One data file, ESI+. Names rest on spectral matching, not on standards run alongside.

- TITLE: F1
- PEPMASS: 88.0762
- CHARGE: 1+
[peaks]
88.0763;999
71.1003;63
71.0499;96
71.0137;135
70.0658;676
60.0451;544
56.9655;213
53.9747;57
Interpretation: Likely formula C4H9NO ([M+H]+, ion C4H10NO+). Estimated probability 0.91. Observed at 2.4 min.
Peaks:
- 88.0763 precursor
- 71.0499 C4H7O+
- 70.0658 C4H8N+
- 60.0451 C2H6NO+
Candidates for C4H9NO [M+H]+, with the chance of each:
- 43% N-ethylacetamide, CCNC(C)=O
- 6% 3-methylazetidin-2-ol, CC1CNC1O
- 6% 1-methylazetidin-2-ol, CN1CCC1O
- 4% 2-methylazetidin-2-ol, CC1(O)CCN1
- 41% not listed

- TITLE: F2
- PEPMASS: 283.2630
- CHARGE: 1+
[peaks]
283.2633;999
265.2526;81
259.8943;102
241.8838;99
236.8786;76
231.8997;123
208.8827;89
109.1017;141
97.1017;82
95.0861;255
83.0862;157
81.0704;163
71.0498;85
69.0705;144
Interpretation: Composition C18H35O2+; not identified further. Estimated probability 1.00. Observed at 2.5 min.
Peaks:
- 283.2633 precursor
- 265.2526 C18H33O+
- 109.1017 C8H13+
- 97.1017 C7H13+
- 95.0861 C7H11+
- 83.0862 C6H11+
- 81.0704 C6H9+
- 71.0498 C4H7O+
- 69.0705 C5H9+

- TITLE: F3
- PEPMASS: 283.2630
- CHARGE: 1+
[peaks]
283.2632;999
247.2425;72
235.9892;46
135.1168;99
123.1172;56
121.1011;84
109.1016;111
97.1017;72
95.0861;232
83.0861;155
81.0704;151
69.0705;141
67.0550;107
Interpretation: Likely formula C18H34O2 ([M+H]+, ion C18H35O2+). Estimated probability 0.74. Observed at 3.7 min.
Peaks:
- 283.2632 precursor
- 247.2425 C18H31+
- 135.1168 C10H15+
- 123.1172 C9H15+
- 121.1011 C9H13+
- 109.1016 C8H13+
- 97.1017 C7H13+
- 95.0861 C7H11+
- 83.0861 C6H11+
- 81.0704 C6H9+
- 69.0705 C5H9+
- 67.0550 C5H7+

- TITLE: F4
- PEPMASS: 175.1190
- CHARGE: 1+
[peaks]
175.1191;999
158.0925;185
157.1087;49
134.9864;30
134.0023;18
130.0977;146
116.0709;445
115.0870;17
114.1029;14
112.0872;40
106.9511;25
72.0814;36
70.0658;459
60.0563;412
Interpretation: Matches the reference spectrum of Arginine. Formula C6H14N4O2, ion [M+H]+, structure N=C(N)NCCCC(N)C(=O)O. A positional isomer or stereoisomer could give the same spectrum. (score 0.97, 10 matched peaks). Observed at 2.9 min.
Peaks:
- 175.1191 precursor
- 158.0925 C6H12N3O2+
- 157.1087 C6H13N4O+
- 130.0977 C5H12N3O+
- 116.0709 C5H10NO2+ from *CCCC(N)C(=O)O
- 115.0870 C5H11N2O+
- 114.1029 C5H12N3+
- 112.0872 C5H10N3+
- 72.0814 C4H10N+
- 70.0658 C4H8N+

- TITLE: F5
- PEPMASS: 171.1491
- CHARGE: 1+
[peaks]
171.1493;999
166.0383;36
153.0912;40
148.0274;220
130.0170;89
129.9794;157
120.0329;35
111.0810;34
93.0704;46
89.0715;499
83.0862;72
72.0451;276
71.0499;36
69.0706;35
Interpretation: Likely formula C9H18N2O ([M+H]+, ion C9H19N2O+). Estimated probability 0.98. Observed at 3.8 min.
Peaks:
- 171.1493 precursor
- 111.0810 C7H11O+
- 93.0704 C7H9+
- 89.0715 C3H9N2O+
- 83.0862 C6H11+
- 72.0451 C3H6NO+
- 71.0499 C4H7O+
- 69.0706 C5H9+
Candidates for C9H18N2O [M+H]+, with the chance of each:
- 10% 3-Cyclohexyl-1,1-dimethylurea, CN(C)C(=O)NC1CCCCC1
- 90% not listed

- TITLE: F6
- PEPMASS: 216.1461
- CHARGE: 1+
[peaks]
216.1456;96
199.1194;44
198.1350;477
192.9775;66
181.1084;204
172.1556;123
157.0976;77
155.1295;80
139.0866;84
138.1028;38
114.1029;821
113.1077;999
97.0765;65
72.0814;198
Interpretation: Likely formula C8H17N5O2 ([M+H]+, ion C8H18N5O2+). Estimated probability 0.93. Observed at 2.9 min.
Peaks:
- 216.1456 precursor
- 199.1194 C8H15N4O2+
- 198.1350 C8H16N5O+
- 181.1084 C8H13N4O+
- 172.1556 C7H18N5+
- 157.0976 C7H13N2O2+
- 155.1295 C7H15N4+
- 139.0866 C7H11N2O+
- 114.1029 C5H12N3+
- 113.1077 C6H13N2+
- 97.0765 C5H9N2+
- 72.0814 C4H10N+

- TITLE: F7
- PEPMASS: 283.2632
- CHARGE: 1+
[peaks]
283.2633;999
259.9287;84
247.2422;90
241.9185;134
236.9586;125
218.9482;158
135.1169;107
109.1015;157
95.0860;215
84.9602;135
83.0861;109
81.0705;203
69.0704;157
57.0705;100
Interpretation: Composition C18H35O2+; not identified further. Estimated probability 0.99. Observed at 2.8 min.
Peaks:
- 283.2633 precursor
- 247.2422 C18H31+
- 135.1169 C10H15+
- 109.1015 C8H13+
- 95.0860 C7H11+
- 83.0861 C6H11+
- 81.0705 C6H9+
- 69.0704 C5H9+
- 57.0705 C4H9+

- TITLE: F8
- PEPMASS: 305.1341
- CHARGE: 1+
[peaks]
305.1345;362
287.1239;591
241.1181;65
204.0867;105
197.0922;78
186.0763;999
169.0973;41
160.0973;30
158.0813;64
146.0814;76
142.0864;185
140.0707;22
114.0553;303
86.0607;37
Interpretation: [M+H]+, C12H20N2O7, C1CN(CCC(NCCC(O)C(=O)O)C(=O)O)C1C(=O)O, Deoxymugineic acid (DMA) [level 2]. Observed at 3.7 min.
Peaks:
- 305.1345 precursor
- 287.1239 C12H19N2O6+
- 241.1181 C11H17N2O4+
- 204.0867 C8H14NO5+ from *CCC(NCCC(O)C(=O)O)C(=O)O
- 197.0922 C9H13N2O3+
- 186.0763 C8H12NO4+ from *C(CCN1CCC1C(=O)O)C(=O)O
- 169.0973 C8H13N2O2+
- 160.0973 C7H14NO3+
- 158.0813 C7H12NO3+
- 146.0814 C6H12NO3+
- 142.0864 C7H12NO2+
- 140.0707 C7H10NO2+
- 114.0553 C5H8NO2+ from *CN1CCC1C(=O)O
- 86.0607 C4H8NO+

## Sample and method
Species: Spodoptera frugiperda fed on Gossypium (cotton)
MS platform: Q Exactive
Preparation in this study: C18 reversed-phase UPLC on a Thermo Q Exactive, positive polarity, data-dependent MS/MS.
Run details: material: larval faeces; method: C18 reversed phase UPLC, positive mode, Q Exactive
Dataset: Massive Cotton pos gutcontent faeces
